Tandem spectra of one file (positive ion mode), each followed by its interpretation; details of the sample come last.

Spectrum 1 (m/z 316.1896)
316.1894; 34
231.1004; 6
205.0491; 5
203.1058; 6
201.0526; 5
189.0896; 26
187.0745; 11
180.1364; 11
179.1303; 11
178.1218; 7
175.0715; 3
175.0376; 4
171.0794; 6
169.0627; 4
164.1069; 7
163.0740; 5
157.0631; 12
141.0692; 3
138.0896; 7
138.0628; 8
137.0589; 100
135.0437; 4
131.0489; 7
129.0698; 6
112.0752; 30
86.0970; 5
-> Likely formula C19H25NO3 ([M+H]+, ion C19H26NO3+). Likely class: Phenols. Estimated probability 0.91. Elutes at 5.8 min.
Peak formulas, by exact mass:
316.1894 precursor
231.1004 C14H15O3+ (loss of C5H11N)
203.1058 C13H15O2+ (loss of C6H11NO)
201.0526 C12H9O3+ (loss of C7H17N)
189.0896 C12H13O2+ (loss of C7H13NO)
187.0745 C12H11O2+ (loss of C7H15NO)
179.1303 C11H17NO+•
178.1218 C11H16NO+ (loss of C8H10O2)
171.0794 C12H11O+ (loss of C7H15NO2)
164.1069 C10H14NO+ (loss of C9H12O2)
163.0740 C10H11O2+ (loss of C9H15NO)
157.0631 C11H9O+ (loss of C8H17NO2)
137.0589 C8H9O2+ (loss of C11H17NO)
131.0489 C9H7O+ (loss of C10H19NO2)
129.0698 C10H9+ (loss of C9H17NO3)
112.0752 C6H10NO+
86.0970 C5H12N+
Candidates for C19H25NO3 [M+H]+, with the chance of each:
COc1cc(CCC=CC=CC(=O)N2CCCCC2)ccc1O (in silico) (18%)
none of these (82%)

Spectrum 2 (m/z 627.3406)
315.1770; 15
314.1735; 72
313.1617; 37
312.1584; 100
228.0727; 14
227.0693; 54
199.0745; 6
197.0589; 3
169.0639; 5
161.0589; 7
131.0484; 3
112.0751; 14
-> Composition C38H47N2O6+; not identified further. Likely class: Benzodioxoles. Estimated probability 0.94. Elutes at 6.5 min.
Peak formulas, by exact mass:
314.1735 C19H24NO3+
312.1584 C19H22NO3+
227.0693 C14H11O3+
199.0745 C13H11O2+
169.0639 C12H9O+
161.0589 C10H9O2+
112.0751 C6H10NO+

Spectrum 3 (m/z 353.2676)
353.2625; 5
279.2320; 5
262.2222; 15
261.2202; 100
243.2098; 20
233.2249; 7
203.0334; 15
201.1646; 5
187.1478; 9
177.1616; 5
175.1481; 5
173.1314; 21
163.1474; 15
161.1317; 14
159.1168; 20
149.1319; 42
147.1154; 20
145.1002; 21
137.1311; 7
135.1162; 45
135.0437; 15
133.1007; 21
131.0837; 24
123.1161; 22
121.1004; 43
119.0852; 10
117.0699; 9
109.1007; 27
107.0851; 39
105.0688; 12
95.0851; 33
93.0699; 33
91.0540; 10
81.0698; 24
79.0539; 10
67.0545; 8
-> Composition C21H37O4+; not identified further. Estimated probability 1.00. Elutes at 6.4 min.
Peak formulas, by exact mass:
279.2320 C18H31O2+ (loss of C3H6O2)
261.2202 C18H29O+ (loss of C3H8O3)
243.2098 C18H27+ (loss of C3H10O4)
233.2249 C17H29+ (loss of C4H8O4)
187.1478 C14H19+ (loss of C7H18O4)
175.1481 C13H19+ (loss of C8H18O4)
173.1314 C13H17+ (loss of C8H20O4)
163.1474 C12H19+ (loss of C9H18O4)
161.1317 C12H17+ (loss of C9H20O4)
159.1168 C12H15+ (loss of C9H22O4)
149.1319 C11H17+
147.1154 C11H15+
145.1002 C11H13+
137.1311 C10H17+
135.1162 C10H15+
133.1007 C10H13+
123.1161 C9H15+
121.1004 C9H13+
119.0852 C9H11+
117.0699 C9H9+
109.1007 C8H13+
107.0851 C8H11+
105.0688 C8H9+
95.0851 C7H11+
93.0699 C7H9+
91.0540 C7H7+
81.0698 C6H9+
79.0539 C6H7+
67.0545 C5H7+

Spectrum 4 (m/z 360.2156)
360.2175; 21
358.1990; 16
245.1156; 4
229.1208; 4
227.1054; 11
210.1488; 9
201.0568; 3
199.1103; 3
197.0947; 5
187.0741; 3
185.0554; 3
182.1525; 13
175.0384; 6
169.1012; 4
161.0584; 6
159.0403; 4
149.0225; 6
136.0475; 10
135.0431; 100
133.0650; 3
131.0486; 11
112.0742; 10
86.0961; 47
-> Composition C21H30NO4+; not identified further. Likely class: Benzodioxoles. Estimated probability 1.00. Elutes at 6.3 min.
Peak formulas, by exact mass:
360.2175 precursor
229.1208 C15H17O2+ (loss of C6H13NO2)
227.1054 C15H15O2+ (loss of C6H15NO2)
210.1488 C12H20NO2+ (loss of C9H10O2)
197.0947 C14H13O+ (loss of C7H17NO3)
182.1525 C11H20NO+ (loss of C10H10O3)
175.0384 C10H7O3+ (loss of C11H23NO)
161.0584 C10H9O2+ (loss of C11H21NO2)
149.0225 C8H5O3+
131.0486 C9H7O+
112.0742 C6H10NO+
86.0961 C5H12N+

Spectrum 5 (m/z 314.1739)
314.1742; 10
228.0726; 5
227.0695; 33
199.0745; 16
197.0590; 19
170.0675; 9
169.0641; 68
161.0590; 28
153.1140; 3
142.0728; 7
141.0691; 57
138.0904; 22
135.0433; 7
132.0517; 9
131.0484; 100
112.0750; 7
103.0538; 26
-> Composition C19H24NO3+; not identified further. Likely class: Benzodioxoles. Estimated probability 1.00. Elutes at 6.5 min.
Peak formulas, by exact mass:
314.1742 precursor
227.0695 C14H11O3+ (loss of C5H13N)
199.0745 C13H11O2+ (loss of C6H13NO)
197.0590 C13H9O2+ (loss of C6H15NO)
169.0641 C12H9O+ (loss of C7H15NO2)
161.0590 C10H9O2+ (loss of C9H15NO)
141.0691 C11H9+ (loss of C8H15NO3)
138.0904 C8H12NO+ (loss of C11H12O2)
131.0484 C9H7O+ (loss of C10H17NO2)
112.0750 C6H10NO+
103.0538 C8H7+

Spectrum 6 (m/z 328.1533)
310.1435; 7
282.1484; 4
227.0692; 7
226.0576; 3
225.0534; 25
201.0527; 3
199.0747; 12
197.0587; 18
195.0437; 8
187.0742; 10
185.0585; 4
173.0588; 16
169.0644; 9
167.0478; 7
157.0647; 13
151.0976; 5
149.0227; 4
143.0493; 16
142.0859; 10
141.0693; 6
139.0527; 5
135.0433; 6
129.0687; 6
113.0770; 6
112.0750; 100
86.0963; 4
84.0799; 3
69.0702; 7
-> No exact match. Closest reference: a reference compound, O=C(C1OC1C=Cc1ccc2c(c1)OCO2)N1CCCCC1 ([M+H]+ 302.1387), shifted by +26.0157 (+C2H2). 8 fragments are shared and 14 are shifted. Likely C19H21NO4, observed as [M+H]+. Treat the relationship as a lead only. Elutes at 6.4 min.
Peak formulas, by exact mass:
310.1435 C19H20NO3+ (loss of H2O)
282.1484 C18H20NO2+ (loss of CH2O2)
227.0692 C14H11O3+ (loss of C5H11NO)
225.0534 C14H9O3+ (loss of C5H13NO)
201.0527 C12H9O3+ (loss of C7H13NO)
199.0747 C13H11O2+ (loss of C6H11NO2)
197.0587 C13H9O2+ (loss of C6H13NO2)
195.0437 C13H7O2+ (loss of C6H15NO2)
187.0742 C12H11O2+ (loss of C7H11NO2)
185.0585 C12H9O2+ (loss of C7H13NO2)
173.0588 C11H9O2+ (loss of C8H13NO2)
169.0644 C12H9O+ (loss of C7H13NO3)
167.0478 C12H7O+ (loss of C7H15NO3)
157.0647 C11H9O+ (loss of C8H13NO3)
143.0493 C10H7O+ (loss of C9H15NO3)
142.0859 C7H12NO2+ (loss of C12H10O2)
141.0693 C11H9+ (loss of C8H13NO4)
139.0527 C11H7+ (loss of C8H15NO4)
129.0687 C10H9+ (loss of C9H13NO4)
112.0750 C6H10NO+
86.0963 C5H12N+
84.0799 C5H10N+

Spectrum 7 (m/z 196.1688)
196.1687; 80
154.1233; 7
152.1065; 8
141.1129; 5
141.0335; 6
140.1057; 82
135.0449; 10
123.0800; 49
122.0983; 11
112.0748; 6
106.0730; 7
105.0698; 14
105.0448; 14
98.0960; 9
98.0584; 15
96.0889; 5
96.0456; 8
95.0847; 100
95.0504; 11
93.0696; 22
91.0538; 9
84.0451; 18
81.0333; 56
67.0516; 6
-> Likely formula C12H21NO ([M+H]+, ion C12H22NO+). Estimated probability 0.94. Elutes at 5.9 min.
Peak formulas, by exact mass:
196.1687 precursor
152.1065 C9H14NO+ (loss of C3H8)
140.1057 C8H14NO+ (loss of C4H8)
123.0800 C8H11O+ (loss of C4H11N)
112.0748 C6H10NO+ (loss of C6H12)
105.0698 C8H9+ (loss of C4H13NO)
98.0960 C6H12N+ (loss of C6H10O)
95.0847 C7H11+ (loss of C5H11NO)
93.0696 C7H9+ (loss of C5H13NO)
91.0538 C7H7+ (loss of C5H15NO)
81.0333 C5H5O+ (loss of C7H17N)

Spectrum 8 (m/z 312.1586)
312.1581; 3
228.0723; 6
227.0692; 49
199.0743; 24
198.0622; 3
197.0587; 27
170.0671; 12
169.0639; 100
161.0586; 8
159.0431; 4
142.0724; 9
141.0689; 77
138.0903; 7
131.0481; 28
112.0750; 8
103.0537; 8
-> Composition C19H22NO3+; not identified further. Likely class: Benzodioxoles. Estimated probability 1.00. Elutes at 6.5 min.
Peak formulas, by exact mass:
312.1581 precursor
227.0692 C14H11O3+ (loss of C5H11N)
199.0743 C13H11O2+ (loss of C6H11NO)
197.0587 C13H9O2+ (loss of C6H13NO)
169.0639 C12H9O+ (loss of C7H13NO2)
161.0586 C10H9O2+ (loss of C9H13NO)
141.0689 C11H9+ (loss of C8H13NO3)
138.0903 C8H12NO+ (loss of C11H10O2)
131.0481 C9H7O+ (loss of C10H15NO2)
112.0750 C6H10NO+
103.0537 C8H7+

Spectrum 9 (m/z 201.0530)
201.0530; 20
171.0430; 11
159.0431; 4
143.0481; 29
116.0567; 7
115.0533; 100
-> Composition C12H9O3+; not identified further. Likely class: Benzodioxoles. Estimated probability 1.00. Elutes at 6.0 min.
Peak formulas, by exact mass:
201.0530 precursor
171.0430 C11H7O2+ (loss of CH2O)
159.0431 C10H7O2+ (loss of C2H2O)
143.0481 C10H7O+ (loss of C2H2O2)
115.0533 C9H7+ (loss of C3H2O3)
Candidates, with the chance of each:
Piperic Acid, O=C(O)C=CC=Cc1ccc2c(c1)OCO2 as [M+H-H2O]+ (30%)
4-(1,3-benzodioxol-5-ylmethylidene)cyclobut-2-en-1-one, O=C1C=CC1=Cc1ccc2c(c1)OCO2 as [M+H]+ (3%)
none of these (67%)

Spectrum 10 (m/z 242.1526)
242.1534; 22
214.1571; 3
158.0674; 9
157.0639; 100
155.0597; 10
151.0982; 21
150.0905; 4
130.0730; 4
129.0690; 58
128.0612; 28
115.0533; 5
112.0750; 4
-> Composition C16H20NO+; not identified further. Likely class: Piperidines. Estimated probability 1.00. Elutes at 6.2 min.
Peak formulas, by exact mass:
242.1534 precursor
157.0639 C11H9O+ (loss of C5H11N)
151.0982 C9H13NO+•
150.0905 C9H12NO+ (loss of C7H8)
129.0690 C10H9+ (loss of C6H11NO)
128.0612 C10H8+•
115.0533 C9H7+ (loss of C7H13NO)

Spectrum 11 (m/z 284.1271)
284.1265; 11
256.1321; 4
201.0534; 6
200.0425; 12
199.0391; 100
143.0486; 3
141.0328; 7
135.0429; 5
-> Composition C17H18NO3+; not identified further. Likely class: Benzodioxoles. Estimated probability 0.98. Elutes at 5.9 min.
Peak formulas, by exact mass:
284.1265 precursor
201.0534 C12H9O3+ (loss of C5H9N)
199.0391 C12H7O3+ (loss of C5H11N)

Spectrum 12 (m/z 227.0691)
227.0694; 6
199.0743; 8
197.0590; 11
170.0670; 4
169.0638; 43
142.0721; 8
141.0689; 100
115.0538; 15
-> Composition C14H11O3+; not identified further. Estimated probability 0.99. Elutes at 6.5 min.
Peak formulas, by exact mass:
227.0694 precursor
199.0743 C13H11O2+ (loss of CO)
197.0590 C13H9O2+ (loss of CH2O)
169.0638 C12H9O+ (loss of C2H2O2)
141.0689 C11H9+ (loss of C3H2O3)
115.0538 C9H7+ (loss of C5H4O3)

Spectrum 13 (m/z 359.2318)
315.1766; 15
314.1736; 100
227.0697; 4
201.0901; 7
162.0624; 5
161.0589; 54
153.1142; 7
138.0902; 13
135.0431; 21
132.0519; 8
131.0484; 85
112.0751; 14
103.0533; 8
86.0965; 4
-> Formula C21H30N2O3 ([M+H]+), rings plus double bonds: 8. No structure assigned. Elutes at 6.5 min.
Peak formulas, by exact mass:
314.1736 C19H24NO3+ (loss of C2H7N)
201.0901 C13H13O2+ (loss of C8H18N2O)
161.0589 C10H9O2+ (loss of C11H22N2O)
138.0902 C8H12NO+
131.0484 C9H7O+
112.0751 C6H10NO+
103.0533 C8H7+

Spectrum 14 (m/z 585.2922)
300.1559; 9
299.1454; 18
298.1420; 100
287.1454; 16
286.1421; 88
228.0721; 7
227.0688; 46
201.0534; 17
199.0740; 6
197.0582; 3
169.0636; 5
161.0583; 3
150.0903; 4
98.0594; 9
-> Composition C35H41N2O6+; not identified further. Likely class: Benzodioxoles. Estimated probability 0.93. Elutes at 6.1 min.
Peak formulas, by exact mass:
298.1420 C18H20NO3+
286.1421 C17H20NO3+
227.0688 C14H11O3+
201.0534 C12H9O3+
199.0740 C13H11O2+
169.0636 C12H9O+
98.0594 C5H8NO+

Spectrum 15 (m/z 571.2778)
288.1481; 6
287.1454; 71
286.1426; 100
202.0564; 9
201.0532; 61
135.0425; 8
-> Composition C34H39N2O6+; not identified further. Likely class: Benzodioxoles. Estimated probability 1.00. Elutes at 6.0 min.
Peak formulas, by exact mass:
286.1426 C17H20NO3+
201.0532 C12H9O3+

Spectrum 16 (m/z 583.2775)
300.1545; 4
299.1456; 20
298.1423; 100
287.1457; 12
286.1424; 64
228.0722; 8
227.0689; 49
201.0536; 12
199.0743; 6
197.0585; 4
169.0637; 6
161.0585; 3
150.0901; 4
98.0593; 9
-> Composition C35H39N2O6+; not identified further. Estimated probability 0.94. Elutes at 6.1 min.
Peak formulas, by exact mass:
298.1423 C18H20NO3+
286.1424 C17H20NO3+
227.0689 C14H11O3+
201.0536 C12H9O3+
199.0743 C13H11O2+
197.0585 C13H9O2+
169.0637 C12H9O+
98.0593 C5H8NO+

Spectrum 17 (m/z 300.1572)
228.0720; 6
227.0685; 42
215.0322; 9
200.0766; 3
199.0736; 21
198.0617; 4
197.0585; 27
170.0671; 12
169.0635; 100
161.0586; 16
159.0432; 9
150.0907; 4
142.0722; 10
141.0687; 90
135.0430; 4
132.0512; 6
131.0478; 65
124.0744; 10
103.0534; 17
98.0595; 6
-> Likely formula C18H21NO3 ([M+H]+, ion C18H22NO3+). Likely class: Benzodioxoles. Estimated probability 0.99. Elutes at 6.1 min.
Peak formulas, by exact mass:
227.0685 C14H11O3+ (loss of C4H11N)
199.0736 C13H11O2+ (loss of C5H11NO)
197.0585 C13H9O2+ (loss of C5H13NO)
169.0635 C12H9O+ (loss of C6H13NO2)
161.0586 C10H9O2+ (loss of C8H13NO)
159.0432 C10H7O2+ (loss of C8H15NO)
141.0687 C11H9+ (loss of C7H13NO3)
131.0478 C9H7O+ (loss of C9H15NO2)
124.0744 C7H10NO+ (loss of C11H12O2)
103.0534 C8H7+ (loss of C10H15NO3)
98.0595 C5H8NO+
Candidates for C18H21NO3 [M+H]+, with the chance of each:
CC(C)CNC(=O)C=CC=CC=Cc1ccc2c(c1)OCO2 (in silico) (19%)
none of these (81%)

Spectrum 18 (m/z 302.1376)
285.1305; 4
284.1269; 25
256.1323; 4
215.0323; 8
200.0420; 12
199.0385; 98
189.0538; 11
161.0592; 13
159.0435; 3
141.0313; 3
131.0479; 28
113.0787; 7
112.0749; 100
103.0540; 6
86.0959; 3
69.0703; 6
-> [M+H]+ of C17H19NO4; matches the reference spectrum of O=C(C1OC1C=Cc1ccc2c(c1)OCO2)N1CCCCC1. Elutes at 5.9 min.
Peak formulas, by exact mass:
284.1269 C17H18NO3+ (loss of H2O)
256.1323 C16H18NO2+ (loss of CH2O2)
199.0385 C12H7O3+ (loss of C5H13NO)
189.0538 C11H9O3+ (piece *C1OC1C=Cc1ccc2c(c1)OCO2)
161.0592 C10H9O2+ (loss of C7H11NO2)
159.0435 C10H7O2+ (loss of C7H13NO2)
131.0479 C9H7O+ (loss of C8H13NO3)
112.0749 C6H10NO+ (piece *C(=O)N1CCCCC1)
103.0540 C8H7+ (loss of C9H13NO4)
86.0959 C5H12N+ (piece *N1CCCCC1)

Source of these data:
Source given for the study: food metagenome
Acquired on: maXis
Preparation in this study: Standard ethanol extraction; C18 reversed-phase UHPLC on a Bruker maXis Impact, positive-mode LC-MS/MS.
Method: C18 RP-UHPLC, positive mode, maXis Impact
Extract: ethanol
Title: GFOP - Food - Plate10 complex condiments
Tags: Global FoodOmics, GFOP, food, complex, condiment, metabolome
